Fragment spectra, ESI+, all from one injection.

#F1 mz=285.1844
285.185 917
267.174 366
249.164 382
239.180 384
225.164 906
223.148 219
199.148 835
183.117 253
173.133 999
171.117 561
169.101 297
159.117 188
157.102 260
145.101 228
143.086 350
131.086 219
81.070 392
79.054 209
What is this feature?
Ion formula C19H25O2+; adduct and structure open. Estimated probability 1.00. Retention time: 12.9 min.
Structure candidates for C19H28O4 [M+H-2H2O]+, most likely first: 23% Monacolin J, CC1C=C2C=CC(C)C(CCC3CC(O)CC(=O)O3)C2C(O)C1; 77% other
Assigned peaks: 79.054 C6H7+; 81.070 C6H9+; 131.086 C10H11+; 143.086 C11H11+; 145.101 C11H13+; 157.102 C12H13+; 159.117 C12H15+; 169.101 C13H13+; 171.117 C13H15+; 173.133 C13H17+; 183.117 C14H15+; 199.148 C15H19+ (C4H6O2 lost); 223.148 C17H19+ (C2H6O2 lost); 225.164 C17H21+ (C2H4O2 lost); 239.180 C18H23+ (CH2O2 lost); 249.164 C19H21+ (2 H2O lost); 267.174 C19H23O+ (H2O lost); 285.185 C19H25O2+ (precursor)

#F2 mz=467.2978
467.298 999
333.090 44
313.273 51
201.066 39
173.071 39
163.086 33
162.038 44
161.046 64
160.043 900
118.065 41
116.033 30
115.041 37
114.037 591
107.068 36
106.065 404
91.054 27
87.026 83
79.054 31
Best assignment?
Unknown. Retention time: 12.7 min.

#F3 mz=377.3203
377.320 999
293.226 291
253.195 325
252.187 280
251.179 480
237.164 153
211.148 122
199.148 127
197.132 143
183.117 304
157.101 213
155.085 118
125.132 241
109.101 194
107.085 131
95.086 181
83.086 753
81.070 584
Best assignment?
Ion formula C28H41+; adduct and structure open. Estimated probability 0.94. Retention time: 12.8 min.
Structure candidates, most likely first: 10% CC(C)C(C)C=CC(C)C1CCC2C3=CC=C4C=CCCC4(C)C3=CCC21C as [M+H]+; 3% 1alpha-hydroxyvitamin D2, C=C1C(=CC=C2CCCC3(C)C2CCC3C(C)C=CC(C)C(C)C)CC(O)CC1O as [M+H-2H2O]+; 87% other
Assigned peaks: 81.070 C6H9+; 83.086 C6H11+; 95.086 C7H11+; 107.085 C8H11+; 109.101 C8H13+; 125.132 C9H17+; 155.085 C12H11+; 157.101 C12H13+; 183.117 C14H15+; 197.132 C15H17+; 199.148 C15H19+; 211.148 C16H19+; 237.164 C18H21+; 251.179 C19H23+; 252.187 C19H24+•; 253.195 C19H25+; 293.226 C22H29+ (C6H12 lost); 377.320 C28H41+ (precursor)

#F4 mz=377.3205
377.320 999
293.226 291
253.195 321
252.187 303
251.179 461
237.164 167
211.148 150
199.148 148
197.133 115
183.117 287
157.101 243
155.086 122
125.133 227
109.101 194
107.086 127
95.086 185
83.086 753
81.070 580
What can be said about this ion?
Ion formula C28H41+; adduct and structure open. Estimated probability 0.94. Retention time: 13.0 min.
Structure candidates, most likely first: 10% CC(C)C(C)C=CC(C)C1CCC2C3=CC=C4C=CCCC4(C)C3=CCC21C as [M+H]+; 3% 1alpha-hydroxyvitamin D2, C=C1C(=CC=C2CCCC3(C)C2CCC3C(C)C=CC(C)C(C)C)CC(O)CC1O as [M+H-2H2O]+; 87% other
Assigned peaks: 81.070 C6H9+; 83.086 C6H11+; 95.086 C7H11+; 107.086 C8H11+; 109.101 C8H13+; 125.133 C9H17+; 155.086 C12H11+; 157.101 C12H13+; 183.117 C14H15+; 197.133 C15H17+; 199.148 C15H19+; 211.148 C16H19+; 237.164 C18H21+; 251.179 C19H23+; 252.187 C19H24+•; 253.195 C19H25+; 293.226 C22H29+ (C6H12 lost); 377.320 C28H41+ (precursor)

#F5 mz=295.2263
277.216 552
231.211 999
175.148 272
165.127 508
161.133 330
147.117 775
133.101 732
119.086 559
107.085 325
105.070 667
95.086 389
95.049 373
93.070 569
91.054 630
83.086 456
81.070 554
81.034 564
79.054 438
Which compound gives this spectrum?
Ion C18H31O3+, likely [M+H]+ of C18H30O3; structure open. Estimated probability 0.83. Retention time: 12.8 min.
Assigned peaks: 79.054 C6H7+; 81.034 C5H5O+; 81.070 C6H9+; 83.086 C6H11+; 91.054 C7H7+; 93.070 C7H9+; 95.049 C6H7O+; 95.086 C7H11+; 105.070 C8H9+; 107.085 C8H11+; 119.086 C9H11+; 133.101 C10H13+; 147.117 C11H15+; 161.133 C12H17+; 165.127 C11H17O+; 175.148 C13H19+; 231.211 C17H27+ (CH2O2 + H2O lost); 277.216 C18H29O2+ (H2O lost)

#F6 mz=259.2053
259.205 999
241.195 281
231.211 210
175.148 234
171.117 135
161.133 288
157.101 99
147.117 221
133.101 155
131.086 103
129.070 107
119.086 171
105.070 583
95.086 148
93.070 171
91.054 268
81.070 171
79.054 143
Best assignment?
Ion formula C18H27O+; adduct and structure open. Estimated probability 1.00. Retention time: 12.8 min.
Assigned peaks: 79.054 C6H7+; 81.070 C6H9+; 91.054 C7H7+; 93.070 C7H9+; 95.086 C7H11+; 105.070 C8H9+; 119.086 C9H11+; 129.070 C10H9+; 131.086 C10H11+; 133.101 C10H13+; 147.117 C11H15+; 157.101 C12H13+; 161.133 C12H17+ (C6H10O lost); 171.117 C13H15+ (C5H12O lost); 175.148 C13H19+ (C5H8O lost); 231.211 C17H27+ (CO lost); 241.195 C18H25+ (H2O lost); 259.205 C18H27O+ (precursor)

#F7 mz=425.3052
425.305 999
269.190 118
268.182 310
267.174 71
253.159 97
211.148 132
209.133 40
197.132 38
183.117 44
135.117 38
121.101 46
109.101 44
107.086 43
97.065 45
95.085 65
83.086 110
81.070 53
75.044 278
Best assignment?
Ion formula C28H41O3+; adduct and structure open. Estimated probability 0.98. Retention time: 13.0 min.
Assigned peaks: 75.044 C3H7O2+; 81.070 C6H9+; 83.086 C6H11+; 95.085 C7H11+; 97.065 C6H9O+; 107.086 C8H11+; 109.101 C8H13+; 121.101 C9H13+; 135.117 C10H15+; 183.117 C14H15+; 197.132 C15H17+; 209.133 C16H17+; 211.148 C16H19+; 253.159 C18H21O+; 267.174 C19H23O+; 268.182 C19H24O+•; 269.190 C19H25O+; 425.305 C28H41O3+ (precursor)

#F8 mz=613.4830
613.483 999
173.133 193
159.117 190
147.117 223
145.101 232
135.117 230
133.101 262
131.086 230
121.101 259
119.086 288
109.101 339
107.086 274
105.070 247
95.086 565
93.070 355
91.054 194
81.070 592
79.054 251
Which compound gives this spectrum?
Ion C39H65O5+, likely [M+H]+ of C39H64O5; structure open. Likely class: Glycerolipids. Estimated probability 0.95. Retention time: 12.9 min.
Assigned peaks: 79.054 C6H7+; 81.070 C6H9+; 91.054 C7H7+; 93.070 C7H9+; 95.086 C7H11+; 105.070 C8H9+; 107.086 C8H11+; 109.101 C8H13+; 119.086 C9H11+; 121.101 C9H13+; 131.086 C10H11+; 133.101 C10H13+; 135.117 C10H15+; 145.101 C11H13+; 147.117 C11H15+; 159.117 C12H15+; 173.133 C13H17+; 613.483 C39H65O5+ (precursor)

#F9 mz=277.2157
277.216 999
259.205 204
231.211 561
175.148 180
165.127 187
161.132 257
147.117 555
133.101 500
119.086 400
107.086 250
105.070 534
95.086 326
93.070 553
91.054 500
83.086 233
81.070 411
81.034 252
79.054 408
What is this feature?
Ion formula C18H29O2+; adduct and structure open. Estimated probability 1.00. Retention time: 12.8 min.
Assigned peaks: 79.054 C6H7+; 81.034 C5H5O+; 81.070 C6H9+; 83.086 C6H11+; 91.054 C7H7+; 93.070 C7H9+; 95.086 C7H11+; 105.070 C8H9+; 107.086 C8H11+; 119.086 C9H11+; 133.101 C10H13+; 147.117 C11H15+; 161.132 C12H17+; 165.127 C11H17O+; 175.148 C13H19+; 231.211 C17H27+ (CH2O2 lost); 259.205 C18H27O+ (H2O lost); 277.216 C18H29O2+ (precursor)

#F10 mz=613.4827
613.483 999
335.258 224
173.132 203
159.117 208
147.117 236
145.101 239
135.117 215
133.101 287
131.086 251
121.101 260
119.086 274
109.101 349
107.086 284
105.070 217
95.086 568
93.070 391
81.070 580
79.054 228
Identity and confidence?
Ion formula C39H65O5+; adduct and structure open. Likely class: Glycerolipids. Estimated probability 1.00. Retention time: 12.8 min.
Assigned peaks: 79.054 C6H7+; 81.070 C6H9+; 93.070 C7H9+; 95.086 C7H11+; 105.070 C8H9+; 107.086 C8H11+; 109.101 C8H13+; 119.086 C9H11+; 121.101 C9H13+; 131.086 C10H11+; 133.101 C10H13+; 135.117 C10H15+; 145.101 C11H13+; 147.117 C11H15+; 159.117 C12H15+; 173.132 C13H17+; 335.258 C21H35O3+; 613.483 C39H65O5+ (precursor)

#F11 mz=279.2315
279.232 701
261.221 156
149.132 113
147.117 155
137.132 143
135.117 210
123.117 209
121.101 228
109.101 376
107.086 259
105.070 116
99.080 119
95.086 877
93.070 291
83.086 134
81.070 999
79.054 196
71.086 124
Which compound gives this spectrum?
Ion formula C18H31O2+; adduct and structure open. Estimated probability 1.00. Retention time: 13.0 min.
Assigned peaks: 71.086 C5H11+; 79.054 C6H7+; 81.070 C6H9+; 83.086 C6H11+; 93.070 C7H9+; 95.086 C7H11+; 99.080 C6H11O+; 105.070 C8H9+; 107.086 C8H11+; 109.101 C8H13+; 121.101 C9H13+; 123.117 C9H15+; 135.117 C10H15+; 137.132 C10H17+; 147.117 C11H15+; 149.132 C11H17+; 261.221 C18H29O+ (H2O lost); 279.232 C18H31O2+ (precursor)

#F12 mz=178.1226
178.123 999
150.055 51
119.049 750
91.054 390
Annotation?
Ion formula C11H16NO+; adduct and structure open. Estimated probability 1.00. Retention time: 12.8 min.
Structure candidates for C11H16NO [M]+, most likely first: 12% [(E)-2-(4-hydroxyphenyl)ethenyl]-trimethylazanium, C[N+](C)(C)C=Cc1ccc(O)cc1; 10% trimethyl(phenacyl)azanium, C[N+](C)(C)CC(=O)c1ccccc1; 6% trimethyl-(4-methylbenzoyl)azanium, Cc1ccc(C(=O)[N+](C)(C)C)cc1; 5% (2-formylphenyl)methyl-trimethylazanium, C[N+](C)(C)Cc1ccccc1C=O; 67% other
Assigned peaks: 91.054 C7H7+ (C4H9NO lost); 119.049 C8H7O+ (C3H9N lost); 178.123 C11H16NO+ (precursor)

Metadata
Organism: Ampelomyces
Mass spectrometer: Q Exactive
Study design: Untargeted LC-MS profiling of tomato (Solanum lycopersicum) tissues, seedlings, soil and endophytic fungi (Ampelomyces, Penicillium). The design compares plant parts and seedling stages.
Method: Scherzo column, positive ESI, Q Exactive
Extract: methanol-water (1:1)
Material: fungal Mycelia
Time: 1 month
Study: Tomato Endophyte Positive Mode
